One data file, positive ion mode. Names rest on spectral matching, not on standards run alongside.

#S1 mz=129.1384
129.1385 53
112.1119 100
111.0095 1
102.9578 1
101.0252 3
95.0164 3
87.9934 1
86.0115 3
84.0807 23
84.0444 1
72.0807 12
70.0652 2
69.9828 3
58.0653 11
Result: Ion formula C7H17N2+; adduct and structure open. Observed at 49 s.
Assigned peaks: 58.0653: C3H8N+ | 72.0807: C4H10N+ | 84.0807: C5H10N+ | 112.1119: C7H14N+ | 129.1385: C7H17N2+ (precursor)

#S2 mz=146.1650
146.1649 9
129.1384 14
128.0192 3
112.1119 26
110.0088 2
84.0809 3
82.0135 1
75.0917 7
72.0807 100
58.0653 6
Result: C7H19N3, seen as [M+H]+. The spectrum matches spermidine, NCCCCNCCCN (MSI level 2). A positional isomer or stereoisomer could give the same spectrum. Observed at 48 s.
Assigned peaks: 58.0653: C3H8N+ | 72.0807: C4H10N+ | 75.0917: C3H11N2+ | 129.1384: C7H17N2+ | 146.1649: C7H20N3+ (precursor)

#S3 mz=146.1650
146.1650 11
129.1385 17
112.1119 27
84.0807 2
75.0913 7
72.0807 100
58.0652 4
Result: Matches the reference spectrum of spermidine. Formula C7H19N3, ion [M+H]+, structure NCCCCNCCCN. Observed at 50 s.
Assigned peaks: 58.0652: C3H8N+ | 72.0807: C4H10N+ | 75.0913: C3H11N2+ | 129.1385: C7H17N2+ | 146.1650: C7H20N3+ (precursor)

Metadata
Source: Nicotiana benthamiana
MS platform: Q Exactive
Run details: genotype: empty vector control
Dataset: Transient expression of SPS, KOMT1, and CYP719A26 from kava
Keywords: PmCYP719A26, kava
